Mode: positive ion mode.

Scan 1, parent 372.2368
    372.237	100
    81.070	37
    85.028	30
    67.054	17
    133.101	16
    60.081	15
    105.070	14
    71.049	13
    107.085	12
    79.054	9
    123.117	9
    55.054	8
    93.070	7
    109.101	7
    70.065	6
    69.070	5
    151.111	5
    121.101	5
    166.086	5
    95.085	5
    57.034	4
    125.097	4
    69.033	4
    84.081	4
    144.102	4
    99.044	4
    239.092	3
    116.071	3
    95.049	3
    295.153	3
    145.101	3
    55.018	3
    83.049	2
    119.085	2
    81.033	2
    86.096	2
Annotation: Lipid: CAR 12:2;O2 (C19H33NO6, [M+H]+). Only the carbons, unsaturation and extra oxygens of the chain are known. Observed at 4.4 min.
Peaks:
  55.018 = C3H3O+
  55.054 = C4H7+
  57.034 = C3H5O+
  60.081 = C3H10N+
  67.054 = C5H7+
  69.033 = C4H5O+
  69.070 = C5H9+
  70.065 = C4H8N+
  71.049 = C4H7O+
  79.054 = C6H7+
  81.033 = C5H5O+
  81.070 = C6H9+
  83.049 = C5H7O+
  84.081 = C5H10N+
  85.028 = C4H5O2+
  86.096 = C5H12N+
  93.070 = C7H9+
  95.049 = C6H7O+
  95.085 = C7H11+
  99.044 = C5H7O2+
  105.070 = C8H9+
  107.085 = C8H11+
  109.101 = C8H13+
  116.071 = C5H10NO2+
  119.085 = C9H11+
  121.101 = C9H13+
  123.117 = C9H15+
  125.097 = C8H13O+
  133.101 = C10H13+
  144.102 = C7H14NO2+
  145.101 = C11H13+
  151.111 = C10H15O+
  166.086 = C9H12NO2+
  295.153 = C16H23O5+
  372.237 = precursor

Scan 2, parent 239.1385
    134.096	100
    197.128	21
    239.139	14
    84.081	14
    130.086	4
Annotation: C12H19N2O3+; most likely C12H18N2O3 as [M+H]+. No structure assigned. Likely class: Carboxylic acids and derivatives. Estimated probability 0.98. Observed at 4.4 min.
Peaks:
  84.081 = C5H10N+
  130.086 = C6H12NO2+
  134.096 = C9H12N+
  197.128 = C10H17N2O2+
  239.139 = precursor
Possible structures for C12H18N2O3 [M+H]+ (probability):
  0.20 CC(=O)NC(CCCCn1cccc1)C(=O)O (in silico)
  0.80 something else

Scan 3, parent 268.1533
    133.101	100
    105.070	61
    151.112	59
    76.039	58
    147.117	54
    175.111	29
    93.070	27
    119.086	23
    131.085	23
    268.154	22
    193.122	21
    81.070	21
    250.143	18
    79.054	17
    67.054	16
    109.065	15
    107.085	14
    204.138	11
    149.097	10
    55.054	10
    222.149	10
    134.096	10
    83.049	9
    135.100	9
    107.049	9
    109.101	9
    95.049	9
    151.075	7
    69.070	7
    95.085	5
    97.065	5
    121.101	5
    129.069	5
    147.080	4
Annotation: C14H22NO4+; most likely C14H21NO4 as [M+H]+. No structure assigned. Likely class: Carboxylic acids and derivatives. Estimated probability 0.90. Observed at 4.4 min.
Peaks:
  55.054 = C4H7+
  67.054 = C5H7+
  69.070 = C5H9+
  76.039 = C2H6NO2+
  79.054 = C6H7+
  81.070 = C6H9+
  83.049 = C5H7O+
  93.070 = C7H9+
  95.049 = C6H7O+
  95.085 = C7H11+
  97.065 = C6H9O+
  105.070 = C8H9+
  107.049 = C7H7O+
  107.085 = C8H11+
  109.065 = C7H9O+
  109.101 = C8H13+
  119.086 = C9H11+
  121.101 = C9H13+
  129.069 = C10H9+
  131.085 = C10H11+
  133.101 = C10H13+
  134.096 = C9H12N+
  147.080 = C10H11O+
  147.117 = C11H15+
  149.097 = C10H13O+
  151.075 = C9H11O2+
  151.112 = C10H15O+
  175.111 = C12H15O+
  193.122 = C12H17O2+
  204.138 = C13H18NO+
  222.149 = C13H20NO2+
  250.143 = C14H20NO3+
  268.154 = precursor
Possible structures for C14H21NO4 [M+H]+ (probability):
  0.20 CCC=CCC1C(=O)CCC1CC(=O)NCC(=O)O (in silico)
  0.80 something else

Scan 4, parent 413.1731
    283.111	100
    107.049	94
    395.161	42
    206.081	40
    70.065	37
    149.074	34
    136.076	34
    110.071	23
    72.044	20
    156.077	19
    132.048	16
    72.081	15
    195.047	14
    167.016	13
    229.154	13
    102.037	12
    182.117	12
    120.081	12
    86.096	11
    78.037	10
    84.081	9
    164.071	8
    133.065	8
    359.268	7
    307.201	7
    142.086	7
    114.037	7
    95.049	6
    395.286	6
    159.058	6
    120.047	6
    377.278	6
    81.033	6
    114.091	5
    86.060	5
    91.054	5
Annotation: C19H29N2O6S+; most likely C19H28N2O6S as [M+H]+. No structure assigned. Likely class: Carboxylic acids and derivatives. Estimated probability 0.96. Observed at 4.4 min.
Peaks:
  70.065 = C4H8N+
  72.044 = C3H6NO+
  72.081 = C4H10N+
  78.037 = C2H8NS+
  81.033 = C5H5O+
  84.081 = C5H10N+
  86.060 = C4H8NO+
  86.096 = C5H12N+
  91.054 = C7H7+
  95.049 = C6H7O+
  102.037 = C4H8NS+
  107.049 = C7H7O+
  114.037 = C5H8NS+
  114.091 = C6H12NO+
  120.047 = C4H10NOS+
  120.081 = C8H10N+
  132.048 = C5H10NOS+
  133.065 = C9H9O+
  136.076 = C8H10NO+
  142.086 = C7H12NO2+
  149.074 = C5H13N2OS+
  159.058 = C6H11N2OS+
  164.071 = C9H10NO2+
  167.016 = C8H7O2S+
  182.117 = C10H16NO2+
  195.047 = C10H11O2S+
  206.081 = C11H12NO3+
  229.154 = C11H21N2O3+
  283.111 = C13H19N2O3S+
  307.201 = C17H27N2O3+
Possible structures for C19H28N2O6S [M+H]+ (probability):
  0.18 CC(C)(CO)C(O)C(=O)NCCC(=O)NCCSC(=O)Cc1ccc(O)cc1 (in silico)
  0.82 something else

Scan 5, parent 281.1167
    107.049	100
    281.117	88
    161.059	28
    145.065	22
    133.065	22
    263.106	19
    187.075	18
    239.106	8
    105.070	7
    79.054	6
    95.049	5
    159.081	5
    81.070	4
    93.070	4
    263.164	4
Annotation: The ion is C18H17O3+. Estimated probability 0.99. Observed at 4.4 min.
Peaks:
  79.054 = C6H7+
  81.070 = C6H9+
  93.070 = C7H9+
  95.049 = C6H7O+
  105.070 = C8H9+
  107.049 = C7H7O+
  133.065 = C9H9O+
  145.065 = C10H9O+
  159.081 = C11H11O+
  161.059 = C10H9O2+
  187.075 = C12H11O2+
  239.106 = C16H15O2+
  263.106 = C18H15O2+
  281.117 = precursor

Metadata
Source: Mus musculus
Instrument: Q Exactive
Extract: 70% methanol
Genotype: wild type
Material: feces
Dataset: BAAT knockout mouse metabolome
